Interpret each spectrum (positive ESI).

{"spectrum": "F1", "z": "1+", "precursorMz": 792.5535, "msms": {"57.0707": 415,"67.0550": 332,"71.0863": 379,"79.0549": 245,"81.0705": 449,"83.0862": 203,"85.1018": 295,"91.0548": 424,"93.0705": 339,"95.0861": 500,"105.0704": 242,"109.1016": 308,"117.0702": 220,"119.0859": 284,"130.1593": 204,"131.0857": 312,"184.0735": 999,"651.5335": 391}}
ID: The ion is C45H79NO8P+. Likely class: Glycerophospholipids. (p = 0.99). tR 400 s. CE 30.
Assigned peaks: 57.0707 C4H9+; 67.0550 C5H7+; 71.0863 C5H11+; 79.0549 C6H7+; 81.0705 C6H9+; 83.0862 C6H11+; 85.1018 C6H13+; 91.0548 C7H7+; 93.0705 C7H9+; 95.0861 C7H11+; 105.0704 C8H9+; 109.1016 C8H13+; 117.0702 C9H9+; 119.0859 C9H11+; 130.1593 C8H20N+; 131.0857 C10H11+; 184.0735 C5H15NO4P+

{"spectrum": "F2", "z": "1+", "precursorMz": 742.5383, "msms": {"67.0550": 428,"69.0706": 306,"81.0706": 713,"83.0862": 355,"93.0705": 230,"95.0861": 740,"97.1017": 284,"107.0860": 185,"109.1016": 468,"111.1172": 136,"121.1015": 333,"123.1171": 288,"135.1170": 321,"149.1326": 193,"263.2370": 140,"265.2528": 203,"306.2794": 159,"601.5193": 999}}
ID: PE 36:3, C41H76NO8P, [M+H]+; phosphatidylethanolamine by its class-specific fragments. tR 409 s. CE 30.
Assigned peaks: 67.0550 C5H7+; 69.0706 C5H9+; 81.0706 C6H9+; 83.0862 C6H11+; 93.0705 C7H9+; 95.0861 C7H11+; 97.1017 C7H13+; 107.0860 C8H11+; 109.1016 C8H13+; 111.1172 C8H15+; 121.1015 C9H13+; 123.1171 C9H15+; 135.1170 C10H15+; 149.1326 C11H17+; 263.2370 C18H31O+; 265.2528 C18H33O+; 306.2794 C20H36NO+

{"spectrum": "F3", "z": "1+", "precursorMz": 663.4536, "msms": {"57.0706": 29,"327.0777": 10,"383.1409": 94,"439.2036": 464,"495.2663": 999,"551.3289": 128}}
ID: Unknown. tR 420 s. CE 30.

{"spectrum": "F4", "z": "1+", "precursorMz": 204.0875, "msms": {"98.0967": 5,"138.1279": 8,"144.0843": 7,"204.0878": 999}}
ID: The ion is C9H18NS2+. (p = 0.96). tR 424 s. CE 30.
Assigned peaks: 98.0967 C6H12N+ (C3H6S2 lost); 138.1279 C9H16N+ (H2S2 lost); 144.0843 C7H14NS+ (C2H4S lost); 204.0878 precursor

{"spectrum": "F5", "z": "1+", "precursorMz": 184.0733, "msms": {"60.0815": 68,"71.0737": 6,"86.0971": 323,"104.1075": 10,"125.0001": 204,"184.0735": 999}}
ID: The ion is C5H15NO4P+. May be an in-source fragment. (p = 1.00). tR 426 s. CE 30.
Assigned peaks: 60.0815 C3H10N+ (C2H5O4P lost); 86.0971 C5H12N+ (H3PO4 lost); 125.0001 C2H6O4P+ (C3H9N lost); 184.0735 precursor

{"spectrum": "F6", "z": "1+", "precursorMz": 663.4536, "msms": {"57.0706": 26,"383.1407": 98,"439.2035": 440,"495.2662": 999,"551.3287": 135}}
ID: No annotation. tR 428 s. CE 30.

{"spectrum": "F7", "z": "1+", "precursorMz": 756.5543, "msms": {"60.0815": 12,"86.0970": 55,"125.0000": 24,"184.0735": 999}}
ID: C42H79NO8P+; most likely C42H78NO8P as [M+H]+. No structure assigned. Likely class: Glycerophospholipids. (p = 0.95). tR 429 s. CE 30.
Assigned peaks: 86.0970 C5H12N+; 184.0735 C5H15NO4P+

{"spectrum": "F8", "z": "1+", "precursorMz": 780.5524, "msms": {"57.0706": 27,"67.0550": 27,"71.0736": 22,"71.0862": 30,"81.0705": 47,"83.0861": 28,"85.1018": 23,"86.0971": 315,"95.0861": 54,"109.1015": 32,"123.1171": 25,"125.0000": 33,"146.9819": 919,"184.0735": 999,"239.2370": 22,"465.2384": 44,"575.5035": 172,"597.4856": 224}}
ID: The ion is C42H80NNaO8P+. Likely class: Glycerophospholipids. Another ion of the same compound would help confirm this. (p = 0.98). tR 429 s. CE 30.
Assigned peaks: 81.0705 C6H9+; 86.0971 C5H12N+; 95.0861 C7H11+; 146.9819 C2H5NaO4P+; 465.2384 C23H39NaO6P+; 575.5035 C35H68NaO4+

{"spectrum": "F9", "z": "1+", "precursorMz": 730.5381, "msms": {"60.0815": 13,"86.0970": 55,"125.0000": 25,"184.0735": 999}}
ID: The ion is C40H77NO8P+. Likely class: Glycerophospholipids. (p = 1.00). tR 432 s. CE 30.
Assigned peaks: 86.0970 C5H12N+; 184.0735 C5H15NO4P+

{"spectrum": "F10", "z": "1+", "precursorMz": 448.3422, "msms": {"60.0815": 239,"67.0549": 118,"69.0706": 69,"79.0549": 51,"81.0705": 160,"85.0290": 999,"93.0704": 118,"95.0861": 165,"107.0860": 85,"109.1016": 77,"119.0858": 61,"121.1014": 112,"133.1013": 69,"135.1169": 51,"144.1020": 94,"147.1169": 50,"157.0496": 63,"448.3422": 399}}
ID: The ion is C27H46NO4+. Likely class: Fatty Acyls. (p = 1.00). tR 435 s. CE 30.
Assigned peaks: 60.0815 C3H10N+; 67.0549 C5H7+; 69.0706 C5H9+; 79.0549 C6H7+; 81.0705 C6H9+; 85.0290 C4H5O2+; 93.0704 C7H9+; 95.0861 C7H11+; 107.0860 C8H11+; 109.1016 C8H13+; 119.0858 C9H11+; 121.1014 C9H13+; 133.1013 C10H13+; 135.1169 C10H15+; 144.1020 C7H14NO2+; 147.1169 C11H15+; 157.0496 C7H9O4+; 448.3422 precursor

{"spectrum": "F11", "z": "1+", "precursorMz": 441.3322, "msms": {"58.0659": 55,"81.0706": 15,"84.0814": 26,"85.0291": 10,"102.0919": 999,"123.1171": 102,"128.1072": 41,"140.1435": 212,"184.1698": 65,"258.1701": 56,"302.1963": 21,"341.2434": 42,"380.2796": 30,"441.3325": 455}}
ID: Ion formula probably C24H45N2O5+. (p = 0.52). tR 437 s. CE 30.
Assigned peaks: 58.0659 C3H8N+; 102.0919 C5H12NO+; 123.1171 C9H15+; 128.1072 C7H14NO+; 140.1435 C9H18N+; 184.1698 C11H22NO+; 258.1701 C13H24NO4+ (C11H21NO lost); 441.3325 precursor

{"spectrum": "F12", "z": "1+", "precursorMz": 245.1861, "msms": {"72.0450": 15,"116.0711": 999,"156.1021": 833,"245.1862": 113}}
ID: The ion is C12H25N2O3+. (p = 0.95). tR 438 s. CE 30.
Assigned peaks: 116.0711 C5H10NO2+ (C7H15NO lost); 156.1021 C8H14NO2+ (C4H11NO lost); 245.1862 precursor

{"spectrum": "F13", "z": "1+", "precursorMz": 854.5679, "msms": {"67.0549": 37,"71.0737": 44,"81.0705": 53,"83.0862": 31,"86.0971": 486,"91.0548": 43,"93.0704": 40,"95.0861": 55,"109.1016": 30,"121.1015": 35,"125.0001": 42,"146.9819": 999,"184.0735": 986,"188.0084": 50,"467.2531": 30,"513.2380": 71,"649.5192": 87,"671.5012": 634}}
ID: The ion is C48H82NNaO8P+. Likely class: Glycerophospholipids. (p = 0.94). tR 440 s. CE 30.
Assigned peaks: 81.0705 C6H9+; 86.0971 C5H12N+; 91.0548 C7H7+; 93.0704 C7H9+; 95.0861 C7H11+; 146.9819 C2H5NaO4P+; 188.0084 C4H8NNaO4P+; 671.5012 C36H73NaO7P+ (C12H9NO lost)

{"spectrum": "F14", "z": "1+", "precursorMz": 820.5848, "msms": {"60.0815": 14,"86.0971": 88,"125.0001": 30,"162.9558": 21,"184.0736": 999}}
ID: The ion is C47H83NO8P+. Likely class: Glycerophospholipids. (p = 0.99). tR 441 s. CE 30.
Assigned peaks: 86.0971 C5H12N+; 184.0736 C5H15NO4P+

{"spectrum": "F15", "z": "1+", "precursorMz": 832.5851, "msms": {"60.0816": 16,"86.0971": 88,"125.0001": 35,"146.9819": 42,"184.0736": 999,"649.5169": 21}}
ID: C48H83NO8P+; most likely C48H82NO8P as [M+H]+. No structure assigned. Likely class: Glycerophospholipids. (p = 0.99). tR 441 s. CE 30.
Assigned peaks: 86.0971 C5H12N+; 184.0736 C5H15NO4P+

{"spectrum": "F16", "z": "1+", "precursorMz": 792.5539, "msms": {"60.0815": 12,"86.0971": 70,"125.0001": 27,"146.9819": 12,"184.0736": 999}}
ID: The ion is C45H79NO8P+. Likely class: Glycerophospholipids. (p = 0.99). tR 443 s. CE 30.
Assigned peaks: 86.0971 C5H12N+; 184.0736 C5H15NO4P+

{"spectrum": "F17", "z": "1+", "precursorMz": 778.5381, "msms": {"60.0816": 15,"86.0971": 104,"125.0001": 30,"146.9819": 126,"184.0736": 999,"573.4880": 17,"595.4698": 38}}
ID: The ion is C42H78NNaO8P+. Likely class: Glycerophospholipids. Another ion of the same compound would help confirm this. (p = 0.94). tR 444 s. CE 30.
Assigned peaks: 86.0971 C5H12N+; 146.9819 C2H5NaO4P+

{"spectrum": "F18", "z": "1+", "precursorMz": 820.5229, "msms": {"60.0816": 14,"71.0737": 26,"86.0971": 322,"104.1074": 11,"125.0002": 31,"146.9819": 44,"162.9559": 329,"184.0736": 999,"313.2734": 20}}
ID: The ion is C42H81KNNaO8P+. Another ion of the same compound would help confirm this. (p = 0.93). tR 444 s. CE 30.
Assigned peaks: 86.0971 C5H12N+; 146.9819 C2H5NaO4P+

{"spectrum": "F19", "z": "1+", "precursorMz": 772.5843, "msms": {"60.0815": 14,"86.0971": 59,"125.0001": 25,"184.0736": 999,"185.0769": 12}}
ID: The ion is C43H83NO8P+. Likely class: Glycerophospholipids. (p = 1.00). tR 445 s. CE 30.
Assigned peaks: 86.0971 C5H12N+; 184.0736 C5H15NO4P+

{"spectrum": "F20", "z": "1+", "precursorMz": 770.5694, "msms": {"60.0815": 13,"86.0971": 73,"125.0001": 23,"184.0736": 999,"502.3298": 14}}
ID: The ion is C43H81NO8P+. Likely class: Glycerophospholipids. (p = 1.00). tR 445 s. CE 30.
Assigned peaks: 86.0971 C5H12N+; 184.0736 C5H15NO4P+

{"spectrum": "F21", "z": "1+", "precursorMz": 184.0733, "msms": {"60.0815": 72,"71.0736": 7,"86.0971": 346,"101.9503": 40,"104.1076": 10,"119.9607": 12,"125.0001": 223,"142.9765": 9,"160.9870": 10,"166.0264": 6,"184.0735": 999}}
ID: The ion is C5H15NO4P+. (p = 1.00). tR 447 s. CE 30.
Assigned peaks: 60.0815 C3H10N+ (C2H5O4P lost); 86.0971 C5H12N+ (H3PO4 lost); 125.0001 C2H6O4P+ (C3H9N lost); 184.0735 precursor

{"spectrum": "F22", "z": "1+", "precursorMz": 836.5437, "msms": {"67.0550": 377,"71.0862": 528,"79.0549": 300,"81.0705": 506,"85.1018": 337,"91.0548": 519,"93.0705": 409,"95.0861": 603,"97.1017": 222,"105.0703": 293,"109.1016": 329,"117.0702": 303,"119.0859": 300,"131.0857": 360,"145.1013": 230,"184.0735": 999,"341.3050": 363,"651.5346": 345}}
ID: C46H79NO10P+; most likely C46H78NO10P as [M+H]+. No structure assigned. Likely class: Glycerophospholipids. (p = 0.92). tR 451 s. CE 30.
Assigned peaks: 67.0550 C5H7+; 71.0862 C5H11+; 79.0549 C6H7+; 81.0705 C6H9+; 85.1018 C6H13+; 91.0548 C7H7+; 93.0705 C7H9+; 95.0861 C7H11+; 97.1017 C7H13+; 105.0703 C8H9+; 109.1016 C8H13+; 117.0702 C9H9+; 119.0859 C9H11+; 131.0857 C10H11+; 145.1013 C11H13+; 184.0735 C5H15NO4P+

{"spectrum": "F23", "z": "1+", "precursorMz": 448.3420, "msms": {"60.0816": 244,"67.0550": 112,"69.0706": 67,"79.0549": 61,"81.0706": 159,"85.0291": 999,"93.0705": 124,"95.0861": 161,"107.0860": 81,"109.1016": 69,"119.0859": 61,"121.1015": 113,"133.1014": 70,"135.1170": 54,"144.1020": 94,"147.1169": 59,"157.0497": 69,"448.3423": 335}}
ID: CAR 20:4, C27H45NO4, [M+H]+ (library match). Class: acylcarnitine. tR 462 s. CE 30.
Assigned peaks: 60.0816 C3H10N+; 67.0550 C5H7+; 69.0706 C5H9+; 79.0549 C6H7+; 81.0706 C6H9+; 85.0291 C4H5O2+; 93.0705 C7H9+; 95.0861 C7H11+; 107.0860 C8H11+; 109.1016 C8H13+; 119.0859 C9H11+; 121.1015 C9H13+; 133.1014 C10H13+; 135.1170 C10H15+; 144.1020 C7H14NO2+; 147.1169 C11H15+; 157.0497 C7H9O4+; 448.3423 precursor

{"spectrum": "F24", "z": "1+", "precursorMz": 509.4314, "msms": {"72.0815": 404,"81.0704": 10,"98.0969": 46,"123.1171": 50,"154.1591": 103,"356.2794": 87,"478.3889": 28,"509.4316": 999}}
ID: C30H56N2O4, seen as [M+H]+. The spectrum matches Bis(1,2,2,6,6-pentamethyl-4-piperidyl) sebacate, CN1C(C)(C)CC(OC(=O)CCCCCCCCC(=O)OC2CC(C)(C)N(C)C(C)(C)C2)CC1(C)C (MSI level 2). Isomers are not excluded. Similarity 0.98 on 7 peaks. tR 463 s. CE 30.
Assigned peaks: 72.0815 C4H10N+; 81.0704 C6H9+; 98.0969 C6H12N+; 123.1171 C9H15+; 154.1591 C10H20N+ (piece *C1CC(C)(C)N(C)C(C)(C)C1); 509.4316 precursor

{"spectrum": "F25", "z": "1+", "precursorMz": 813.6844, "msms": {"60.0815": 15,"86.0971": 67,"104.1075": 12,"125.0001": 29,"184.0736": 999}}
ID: sphingomyelin; SM 42:2;O2; C47H93N2O6P; [M+H]+. tR 467 s. CE 30.
Assigned peaks: 86.0971 C5H12N+; 184.0736 C5H15NO4P+

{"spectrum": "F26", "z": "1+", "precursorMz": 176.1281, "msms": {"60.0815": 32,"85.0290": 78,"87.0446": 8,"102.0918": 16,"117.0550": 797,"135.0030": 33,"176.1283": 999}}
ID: The ion is C8H18NO3+. Likely class: Organonitrogen compounds. (p = 1.00). tR 468 s. CE 30.
Assigned peaks: 60.0815 C3H10N+ (C5H8O3 lost); 85.0290 C4H5O2+ (C4H13NO lost); 117.0550 C5H9O3+ (C3H9N lost); 176.1283 precursor

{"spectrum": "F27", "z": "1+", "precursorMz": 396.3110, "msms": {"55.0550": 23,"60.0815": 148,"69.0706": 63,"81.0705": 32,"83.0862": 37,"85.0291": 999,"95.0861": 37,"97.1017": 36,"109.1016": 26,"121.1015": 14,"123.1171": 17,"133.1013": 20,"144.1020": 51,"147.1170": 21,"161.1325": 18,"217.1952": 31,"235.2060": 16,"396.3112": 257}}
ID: The ion is C23H42NO4+. Likely class: Fatty Acyls. (p = 1.00). tR 468 s. CE 30.
Assigned peaks: 60.0815 C3H10N+; 69.0706 C5H9+; 85.0291 C4H5O2+; 144.1020 C7H14NO2+; 396.3112 precursor

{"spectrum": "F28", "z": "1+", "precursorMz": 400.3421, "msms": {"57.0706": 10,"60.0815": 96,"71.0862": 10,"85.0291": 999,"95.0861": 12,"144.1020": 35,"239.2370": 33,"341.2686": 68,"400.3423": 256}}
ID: The ion is C23H46NO4+. Likely class: Fatty Acyls. (p = 1.00). tR 468 s. CE 30.
Assigned peaks: 60.0815 C3H10N+; 85.0291 C4H5O2+; 400.3423 precursor

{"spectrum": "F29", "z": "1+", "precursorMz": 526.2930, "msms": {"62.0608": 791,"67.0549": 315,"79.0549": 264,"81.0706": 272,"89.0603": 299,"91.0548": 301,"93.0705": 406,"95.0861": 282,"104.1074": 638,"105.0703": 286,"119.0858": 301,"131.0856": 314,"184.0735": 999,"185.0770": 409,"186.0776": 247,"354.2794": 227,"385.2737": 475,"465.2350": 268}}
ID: The ion is C27H45NO7P+. Likely class: Glycerophospholipids. (p = 0.96). tR 469 s. CE 30.
Assigned peaks: 62.0608 C2H8NO+; 67.0549 C5H7+; 79.0549 C6H7+; 81.0706 C6H9+; 91.0548 C7H7+; 93.0705 C7H9+; 95.0861 C7H11+; 104.1074 C5H14NO+; 105.0703 C8H9+; 119.0858 C9H11+; 131.0856 C10H11+; 184.0735 C5H15NO4P+; 354.2794 C24H36NO+ (C3H9O6P lost)

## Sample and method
Organism or sample type: Mus musculus
MS platform: Thermo Q Exactive HF-X Orbitrap
Study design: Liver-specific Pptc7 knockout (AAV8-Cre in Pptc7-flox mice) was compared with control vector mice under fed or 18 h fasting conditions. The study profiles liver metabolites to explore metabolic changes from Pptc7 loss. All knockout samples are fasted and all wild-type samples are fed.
Run details: method: HILIC positive mode; treatment: fasting 18 h; material: Liver; genotype: hepatic Pptc7 knockout; extract: acetonitrile/methanol/water 4/4/2
Study: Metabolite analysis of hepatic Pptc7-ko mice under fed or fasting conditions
